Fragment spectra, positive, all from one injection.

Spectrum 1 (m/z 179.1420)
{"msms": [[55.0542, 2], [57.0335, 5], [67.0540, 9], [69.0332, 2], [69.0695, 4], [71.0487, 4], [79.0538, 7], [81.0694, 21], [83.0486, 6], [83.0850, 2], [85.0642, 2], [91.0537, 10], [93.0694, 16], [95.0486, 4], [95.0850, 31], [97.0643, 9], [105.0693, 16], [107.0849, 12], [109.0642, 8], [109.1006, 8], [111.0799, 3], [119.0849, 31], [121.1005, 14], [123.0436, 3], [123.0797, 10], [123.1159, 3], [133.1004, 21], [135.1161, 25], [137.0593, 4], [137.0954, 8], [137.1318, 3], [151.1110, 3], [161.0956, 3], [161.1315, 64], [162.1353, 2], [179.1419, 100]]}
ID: Composition C12H19O+; not identified further. Observed at 8.9 min.

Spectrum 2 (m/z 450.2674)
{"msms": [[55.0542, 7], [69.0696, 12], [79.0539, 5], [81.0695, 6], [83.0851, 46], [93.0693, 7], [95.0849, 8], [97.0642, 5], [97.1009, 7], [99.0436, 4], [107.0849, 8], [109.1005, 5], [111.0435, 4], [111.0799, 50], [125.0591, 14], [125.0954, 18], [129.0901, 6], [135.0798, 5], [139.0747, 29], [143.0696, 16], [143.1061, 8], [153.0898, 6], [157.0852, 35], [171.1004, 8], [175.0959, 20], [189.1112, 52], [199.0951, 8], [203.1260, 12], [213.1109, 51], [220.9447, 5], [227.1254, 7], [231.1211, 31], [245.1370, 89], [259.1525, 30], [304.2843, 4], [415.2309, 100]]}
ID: Ion C21H40NO9+, likely [M+NH4]+ of C21H36O9; structure open. Class: Glycerolipids. Observed at 8.8 min.

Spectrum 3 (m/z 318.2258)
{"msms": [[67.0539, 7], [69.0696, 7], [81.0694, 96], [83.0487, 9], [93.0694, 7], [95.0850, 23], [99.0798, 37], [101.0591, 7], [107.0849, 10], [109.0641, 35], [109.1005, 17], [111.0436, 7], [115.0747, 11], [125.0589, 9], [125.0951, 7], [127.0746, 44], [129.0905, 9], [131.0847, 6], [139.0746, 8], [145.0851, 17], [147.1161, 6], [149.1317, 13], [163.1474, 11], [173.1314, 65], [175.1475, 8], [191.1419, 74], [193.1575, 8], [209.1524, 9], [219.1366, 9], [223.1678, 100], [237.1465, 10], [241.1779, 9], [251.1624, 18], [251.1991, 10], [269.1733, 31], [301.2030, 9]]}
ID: Composition C16H32NO5+; not identified further. Observed at 9.0 min.

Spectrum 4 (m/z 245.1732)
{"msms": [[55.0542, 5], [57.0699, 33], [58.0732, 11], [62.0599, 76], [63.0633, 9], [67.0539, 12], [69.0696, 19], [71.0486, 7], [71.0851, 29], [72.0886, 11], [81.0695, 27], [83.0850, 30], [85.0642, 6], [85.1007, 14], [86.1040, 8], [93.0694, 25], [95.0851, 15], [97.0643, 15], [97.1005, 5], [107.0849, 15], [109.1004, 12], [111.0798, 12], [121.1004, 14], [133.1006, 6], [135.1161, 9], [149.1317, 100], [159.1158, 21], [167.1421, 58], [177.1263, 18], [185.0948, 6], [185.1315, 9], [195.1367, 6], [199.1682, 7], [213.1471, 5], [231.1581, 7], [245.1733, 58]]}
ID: Ion C13H25O4+, likely [M+H]+ of C13H24O4; structure open. Observed at 8.9 min.

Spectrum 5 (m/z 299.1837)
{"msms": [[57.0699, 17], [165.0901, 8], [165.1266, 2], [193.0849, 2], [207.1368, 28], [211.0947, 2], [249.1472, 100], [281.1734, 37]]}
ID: Ion C16H27O5+, likely [M+H]+ of C16H26O5; structure open. Observed at 8.9 min.

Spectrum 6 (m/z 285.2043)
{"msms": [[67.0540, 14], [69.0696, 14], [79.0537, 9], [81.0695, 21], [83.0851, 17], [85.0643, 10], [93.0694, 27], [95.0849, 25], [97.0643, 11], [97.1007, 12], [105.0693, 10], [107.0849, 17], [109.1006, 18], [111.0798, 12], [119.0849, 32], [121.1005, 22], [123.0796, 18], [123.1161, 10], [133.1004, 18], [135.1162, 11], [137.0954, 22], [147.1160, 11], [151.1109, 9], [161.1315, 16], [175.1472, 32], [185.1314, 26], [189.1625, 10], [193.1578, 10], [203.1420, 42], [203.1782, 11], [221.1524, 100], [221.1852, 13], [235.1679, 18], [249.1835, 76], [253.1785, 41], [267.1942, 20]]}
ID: Ion C16H29O4+, likely [M+H]+ of C16H28O4; structure open. Observed at 8.9 min.
Ranked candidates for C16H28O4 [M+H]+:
dimethyl tetradec-2-enedioate, COC(=O)C=CCCCCCCCCCCC(=O)OC 7%
something else 93%

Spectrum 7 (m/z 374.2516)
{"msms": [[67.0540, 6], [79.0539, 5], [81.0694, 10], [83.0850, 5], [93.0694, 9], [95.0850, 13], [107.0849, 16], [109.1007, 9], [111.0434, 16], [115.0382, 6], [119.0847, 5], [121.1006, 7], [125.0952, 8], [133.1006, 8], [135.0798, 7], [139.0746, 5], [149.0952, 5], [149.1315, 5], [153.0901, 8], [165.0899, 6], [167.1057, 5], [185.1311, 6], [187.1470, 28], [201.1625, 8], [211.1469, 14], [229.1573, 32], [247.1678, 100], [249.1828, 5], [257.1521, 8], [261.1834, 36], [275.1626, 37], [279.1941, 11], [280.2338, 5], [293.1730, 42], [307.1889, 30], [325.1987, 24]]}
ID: Ion C19H36NO6+, likely [M+NH4]+ of C19H32O6; structure open. Observed at 8.9 min.

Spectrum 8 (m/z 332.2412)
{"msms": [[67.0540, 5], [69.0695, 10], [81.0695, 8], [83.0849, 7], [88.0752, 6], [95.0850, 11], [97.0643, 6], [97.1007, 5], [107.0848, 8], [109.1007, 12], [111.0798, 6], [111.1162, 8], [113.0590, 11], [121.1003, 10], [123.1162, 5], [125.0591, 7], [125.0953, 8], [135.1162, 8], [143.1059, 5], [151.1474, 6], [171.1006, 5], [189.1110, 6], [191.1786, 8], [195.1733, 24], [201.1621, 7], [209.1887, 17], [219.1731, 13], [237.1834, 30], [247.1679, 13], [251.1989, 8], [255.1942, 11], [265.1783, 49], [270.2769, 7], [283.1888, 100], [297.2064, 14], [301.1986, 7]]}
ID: Main product ions: 283.1888 C16H27O4+, 265.1783 C16H25O3+, 237.1834 C15H25O2+. Ion C17H34NO5+, likely [M+NH4]+ of C17H30O5; structure open. Observed at 8.9 min.

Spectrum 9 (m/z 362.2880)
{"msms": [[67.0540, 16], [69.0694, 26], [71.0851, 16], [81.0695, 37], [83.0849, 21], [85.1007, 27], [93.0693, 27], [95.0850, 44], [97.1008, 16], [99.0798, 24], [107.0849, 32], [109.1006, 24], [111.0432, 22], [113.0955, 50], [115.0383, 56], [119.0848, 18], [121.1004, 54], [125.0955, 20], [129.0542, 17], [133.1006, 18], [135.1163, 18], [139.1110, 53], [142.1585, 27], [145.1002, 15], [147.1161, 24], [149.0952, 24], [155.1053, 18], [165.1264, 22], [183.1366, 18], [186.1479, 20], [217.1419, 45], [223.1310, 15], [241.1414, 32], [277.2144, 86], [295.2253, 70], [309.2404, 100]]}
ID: Composition C19H40NO5+; not identified further. Observed at 8.9 min.

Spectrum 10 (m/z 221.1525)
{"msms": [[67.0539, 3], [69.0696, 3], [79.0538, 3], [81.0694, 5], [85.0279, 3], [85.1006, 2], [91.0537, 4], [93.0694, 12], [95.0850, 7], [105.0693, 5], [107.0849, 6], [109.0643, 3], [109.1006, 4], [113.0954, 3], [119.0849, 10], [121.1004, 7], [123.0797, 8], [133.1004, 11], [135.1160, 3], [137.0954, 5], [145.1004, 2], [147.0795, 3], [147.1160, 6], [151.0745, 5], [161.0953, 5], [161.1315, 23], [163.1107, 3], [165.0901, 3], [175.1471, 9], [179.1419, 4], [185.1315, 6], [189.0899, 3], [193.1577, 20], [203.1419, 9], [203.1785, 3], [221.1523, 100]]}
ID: Composition C14H21O2+; not identified further. May be an in-source fragment of scan 6. Observed at 8.9 min.

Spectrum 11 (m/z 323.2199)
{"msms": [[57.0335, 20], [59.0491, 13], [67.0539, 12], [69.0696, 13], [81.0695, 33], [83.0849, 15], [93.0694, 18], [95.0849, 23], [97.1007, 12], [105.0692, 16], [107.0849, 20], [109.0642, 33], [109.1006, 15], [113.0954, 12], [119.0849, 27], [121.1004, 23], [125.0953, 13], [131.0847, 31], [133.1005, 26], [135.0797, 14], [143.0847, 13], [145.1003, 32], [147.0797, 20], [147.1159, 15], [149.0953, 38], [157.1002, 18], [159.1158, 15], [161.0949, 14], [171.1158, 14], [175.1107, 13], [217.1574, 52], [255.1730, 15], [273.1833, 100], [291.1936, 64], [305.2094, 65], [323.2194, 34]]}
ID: Fragments: 305.2094 C19H29O3+, 291.1936 C18H27O3+, 273.1833 C18H25O2+. Composition C19H31O4+; not identified further. Observed at 8.9 min.

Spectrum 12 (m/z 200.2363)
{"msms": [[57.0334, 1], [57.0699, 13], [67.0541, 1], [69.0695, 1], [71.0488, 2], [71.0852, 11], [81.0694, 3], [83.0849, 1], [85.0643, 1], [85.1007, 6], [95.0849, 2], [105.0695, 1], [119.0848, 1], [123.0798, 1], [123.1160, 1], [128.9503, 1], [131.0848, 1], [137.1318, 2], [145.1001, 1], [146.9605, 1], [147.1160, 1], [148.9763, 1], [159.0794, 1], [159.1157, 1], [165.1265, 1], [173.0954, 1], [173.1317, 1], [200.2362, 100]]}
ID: Composition C13H30N+; not identified further. Observed at 8.8 min.

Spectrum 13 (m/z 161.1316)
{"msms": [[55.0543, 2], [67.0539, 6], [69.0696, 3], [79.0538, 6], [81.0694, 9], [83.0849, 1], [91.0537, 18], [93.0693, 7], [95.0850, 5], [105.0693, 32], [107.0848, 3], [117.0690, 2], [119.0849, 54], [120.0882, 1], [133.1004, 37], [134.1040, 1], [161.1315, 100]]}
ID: Assigned ions: 133.1004 C10H13+, 119.0849 C9H11+. Composition C12H17+; not identified further. Observed at 8.9 min.

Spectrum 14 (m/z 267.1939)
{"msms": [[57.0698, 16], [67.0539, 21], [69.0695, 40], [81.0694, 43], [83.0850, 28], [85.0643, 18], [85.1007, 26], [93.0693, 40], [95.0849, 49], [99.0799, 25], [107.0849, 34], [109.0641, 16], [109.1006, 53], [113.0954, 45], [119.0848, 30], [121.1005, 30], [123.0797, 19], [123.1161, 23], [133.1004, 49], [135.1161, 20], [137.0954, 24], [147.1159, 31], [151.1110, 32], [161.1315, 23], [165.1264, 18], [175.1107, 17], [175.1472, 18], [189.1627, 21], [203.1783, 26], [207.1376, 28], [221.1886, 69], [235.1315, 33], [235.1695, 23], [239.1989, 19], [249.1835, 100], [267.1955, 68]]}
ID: Fragment formulas: 249.1835 C16H25O2+, 221.1886 C15H25O+, 109.1006 C8H13+. Composition C16H27O3+; not identified further. Observed at 8.9 min.

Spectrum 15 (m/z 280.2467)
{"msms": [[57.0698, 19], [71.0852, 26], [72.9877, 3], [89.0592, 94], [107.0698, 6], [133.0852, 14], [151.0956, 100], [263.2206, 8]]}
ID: Peaks explained: 263.2206 C14H31O4+, 151.0956 C6H15O4+, 71.0852 C5H11+, 57.0698 C4H9+. Ion C14H34NO4+, likely [M+NH4]+ of C14H30O4; structure open. Class: Organooxygen compounds. Observed at 9.0 min.
Ranked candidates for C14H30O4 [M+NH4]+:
2-[2-(2-octoxyethoxy)ethoxy]ethanol, CCCCCCCCOCCOCCOCCO 43%
something else 57%

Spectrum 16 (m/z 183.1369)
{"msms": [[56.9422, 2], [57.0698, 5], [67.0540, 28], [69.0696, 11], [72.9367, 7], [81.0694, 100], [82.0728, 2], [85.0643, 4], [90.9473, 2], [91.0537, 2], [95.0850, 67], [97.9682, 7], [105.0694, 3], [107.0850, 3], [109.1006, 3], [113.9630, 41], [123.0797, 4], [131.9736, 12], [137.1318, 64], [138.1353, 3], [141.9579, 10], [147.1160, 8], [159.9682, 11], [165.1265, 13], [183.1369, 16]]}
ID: Composition C11H19O2+; not identified further. Observed at 8.9 min.

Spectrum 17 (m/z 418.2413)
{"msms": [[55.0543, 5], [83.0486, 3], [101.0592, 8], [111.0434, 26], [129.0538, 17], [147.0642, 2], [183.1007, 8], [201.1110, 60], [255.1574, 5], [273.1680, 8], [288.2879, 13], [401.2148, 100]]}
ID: Assigned ions: 401.2148 C20H33O8+, 201.1110 C10H17O4+, 183.1007 C10H15O3+, 129.0538 C6H9O3+, 111.0434 C6H7O2+, 101.0592 C5H9O2+. Composition C20H36NO8+; not identified further. Class: Carboxylic acids and derivatives. Observed at 9.0 min.

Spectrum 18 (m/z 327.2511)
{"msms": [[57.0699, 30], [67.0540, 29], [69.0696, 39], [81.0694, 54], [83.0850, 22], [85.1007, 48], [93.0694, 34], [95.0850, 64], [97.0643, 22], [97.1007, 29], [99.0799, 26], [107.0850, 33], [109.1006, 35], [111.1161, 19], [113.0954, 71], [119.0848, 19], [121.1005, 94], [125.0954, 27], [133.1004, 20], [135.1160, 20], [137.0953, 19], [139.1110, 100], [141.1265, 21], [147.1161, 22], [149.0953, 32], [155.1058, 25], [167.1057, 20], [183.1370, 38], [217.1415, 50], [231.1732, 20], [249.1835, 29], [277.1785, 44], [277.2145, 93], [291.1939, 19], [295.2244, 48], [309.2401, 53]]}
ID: Peaks explained: 277.2145 C18H29O2+, 139.1110 C9H15O+, 121.1005 C9H13+, 113.0954 C7H13O+, 95.0850 C7H11+, 81.0694 C6H9+. Ion C19H35O4+, likely [M+H]+ of C19H34O4; structure open. Class: Fatty Acyls. Observed at 8.9 min.

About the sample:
Source given for the study: environmental samples
Study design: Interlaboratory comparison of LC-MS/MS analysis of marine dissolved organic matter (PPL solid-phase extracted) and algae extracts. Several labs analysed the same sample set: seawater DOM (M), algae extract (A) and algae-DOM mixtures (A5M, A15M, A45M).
This injection: material: algae extract 45% in marine DOM; extract: PPL solid-phase extraction; method: laboratory 30
Project: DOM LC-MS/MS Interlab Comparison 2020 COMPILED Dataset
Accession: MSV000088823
